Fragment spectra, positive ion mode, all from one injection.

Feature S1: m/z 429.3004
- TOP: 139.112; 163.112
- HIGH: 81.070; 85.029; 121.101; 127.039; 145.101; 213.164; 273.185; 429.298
The ion is best explained as C27H41O4+. Observed at 8.9 min.
Peak assignments: 429.298: C27H41O4+ precursor; 273.185: C18H25O2+; 213.164: C16H21+; 163.112: C11H15O+; 145.101: C11H13+; 139.112: C9H15O+; 127.039: C6H7O3+; 121.101: C9H13+; 85.029: C4H5O2+; 81.070: C6H9+

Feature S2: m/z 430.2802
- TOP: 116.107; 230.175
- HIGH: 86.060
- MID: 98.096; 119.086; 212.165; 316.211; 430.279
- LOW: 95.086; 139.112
Composition C22H40NO7+; not identified further. Confidence 0.95. Observed at 8.9 min.
Peak assignments: 430.279: C22H40NO7+ precursor; 316.211: C16H30NO5+; 230.175: C12H24NO3+; 212.165: C12H22NO2+; 139.112: C9H15O+; 119.086: C9H11+; 116.107: C6H14NO+; 98.096: C6H12N+; 95.086: C7H11+; 86.060: C4H8NO+

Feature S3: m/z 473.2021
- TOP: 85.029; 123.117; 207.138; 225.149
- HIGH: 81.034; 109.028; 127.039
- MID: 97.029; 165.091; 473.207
Likely formula C22H32O11 ([M+H]+, ion C22H33O11+). Confidence 0.94. Observed at 8.9 min.
Peak assignments: 473.207: C22H33O11+ precursor; 225.149: C13H21O3+; 207.138: C13H19O2+; 165.091: C10H13O2+; 127.039: C6H7O3+; 123.117: C9H15+; 109.028: C6H5O2+; 97.029: C5H5O2+; 85.029: C4H5O2+; 81.034: C5H5O+

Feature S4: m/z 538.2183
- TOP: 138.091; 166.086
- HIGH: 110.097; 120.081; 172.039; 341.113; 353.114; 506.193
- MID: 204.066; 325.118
Likely formula C28H31N3O8 ([M+H]+, ion C28H32N3O8+). Confidence 0.94. Observed at 8.9 min.
Peak assignments: 506.193: C27H28N3O7+; 353.114: C19H17N2O5+; 341.113: C18H17N2O5+; 325.118: C18H17N2O4+; 204.066: C11H10NO3+; 172.039: C10H6NO2+; 166.086: C9H12NO2+; 138.091: C8H12NO+; 120.081: C8H10N+; 110.097: C7H12N+

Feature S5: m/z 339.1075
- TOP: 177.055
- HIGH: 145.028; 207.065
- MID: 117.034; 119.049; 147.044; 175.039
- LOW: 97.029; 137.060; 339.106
Composition C16H19O8+; not identified further. Likely class: Cinnamic acids and derivatives. Confidence 1.00. Observed at 8.9 min.
Peak assignments: 339.106: C16H19O8+ precursor; 207.065: C11H11O4+; 177.055: C10H9O3+; 175.039: C10H7O3+; 147.044: C9H7O2+; 145.028: C9H5O2+; 119.049: C8H7O+; 117.034: C8H5O+; 97.029: C5H5O2+

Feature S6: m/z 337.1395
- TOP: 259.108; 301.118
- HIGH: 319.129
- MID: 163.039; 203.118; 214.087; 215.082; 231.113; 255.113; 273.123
Composition C16H21N2O6+; not identified further. Confidence 1.00. Observed at 8.9 min.
Peak assignments: 319.129: C16H19N2O5+; 301.118: C16H17N2O4+; 273.123: C15H17N2O3+; 259.108: C14H15N2O3+; 255.113: C15H15N2O2+; 231.113: C13H15N2O2+; 215.082: C12H11N2O2+; 214.087: C13H12NO2+; 203.118: C12H15N2O+; 163.039: C9H7O3+

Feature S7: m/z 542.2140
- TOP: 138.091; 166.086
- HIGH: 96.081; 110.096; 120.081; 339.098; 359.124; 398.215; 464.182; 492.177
Likely formula C27H31N3O9 ([M+H]+, ion C27H32N3O9+). Confidence 0.96. Observed at 8.9 min.
Peak assignments: 492.177: C26H26N3O7+; 464.182: C25H26N3O6+; 359.124: C18H19N2O6+; 339.098: C18H15N2O5+; 166.086: C9H12NO2+; 138.091: C8H12NO+; 120.081: C8H10N+; 110.096: C7H12N+; 96.081: C6H10N+

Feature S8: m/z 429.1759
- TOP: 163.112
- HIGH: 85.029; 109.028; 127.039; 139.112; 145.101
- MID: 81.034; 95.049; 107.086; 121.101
Likely formula C20H28O10 ([M+H]+, ion C20H29O10+). Confidence 0.91. Observed at 8.9 min.
Peak assignments: 163.112: C11H15O+; 145.101: C11H13+; 139.112: C9H15O+; 127.039: C6H7O3+; 121.101: C9H13+; 109.028: C6H5O2+; 107.086: C8H11+; 95.049: C6H7O+; 85.029: C4H5O2+; 81.034: C5H5O+

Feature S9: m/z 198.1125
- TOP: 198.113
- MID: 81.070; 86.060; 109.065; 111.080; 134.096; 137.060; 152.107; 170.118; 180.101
Composition C10H16NO3+; not identified further. Confidence 0.99. Observed at 8.9 min.
Peak assignments: 198.113: C10H16NO3+ precursor; 170.118: C9H16NO2+; 152.107: C9H14NO+; 137.060: C8H9O2+; 134.096: C9H12N+; 111.080: C7H11O+; 109.065: C7H9O+; 86.060: C4H8NO+; 81.070: C6H9+

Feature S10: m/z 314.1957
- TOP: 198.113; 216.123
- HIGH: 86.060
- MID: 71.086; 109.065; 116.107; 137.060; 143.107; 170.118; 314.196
Composition C16H28NO5+; not identified further. Confidence 0.99. Observed at 8.9 min.
Peak assignments: 314.196: C16H28NO5+ precursor; 216.123: C10H18NO4+; 198.113: C10H16NO3+; 170.118: C9H16NO2+; 143.107: C8H15O2+; 137.060: C8H9O2+; 116.107: C6H14NO+; 109.065: C7H9O+; 86.060: C4H8NO+; 71.086: C5H11+

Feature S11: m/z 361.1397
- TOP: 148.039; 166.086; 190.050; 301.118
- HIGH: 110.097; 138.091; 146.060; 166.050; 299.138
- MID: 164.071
Likely formula C18H20N2O6 ([M+H]+, ion C18H21N2O6+). Confidence 0.96. Observed at 8.9 min.
Peak assignments: 301.118: C16H17N2O4+; 299.138: C17H19N2O3+; 190.050: C10H8NO3+; 166.086: C9H12NO2+; 166.050: C8H8NO3+; 164.071: C9H10NO2+; 148.039: C8H6NO2+; 146.060: C9H8NO+; 138.091: C8H12NO+; 110.097: C7H12N+

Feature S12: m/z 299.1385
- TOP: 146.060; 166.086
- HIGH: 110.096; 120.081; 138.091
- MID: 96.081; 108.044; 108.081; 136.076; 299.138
Composition C17H19N2O3+; not identified further. Confidence 0.99. Co-elutes with S11, which gives this ion as a fragment: possibly formed in the source. Observed at 8.9 min.
Peak assignments: 299.138: C17H19N2O3+ precursor; 166.086: C9H12NO2+; 146.060: C9H8NO+; 138.091: C8H12NO+; 136.076: C8H10NO+; 120.081: C8H10N+; 110.096: C7H12N+; 108.081: C7H10N+; 108.044: C6H6NO+; 96.081: C6H10N+

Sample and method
Source: Solanum lycopersicum
Instrument: Q Exactive
Run details: method: Scherzo column, positive ESI, Q Exactive; time: 3 days post planting; material: Seedling; extract: methanol-water (1:1)
Dataset: Tomato Endophyte Positive Mode
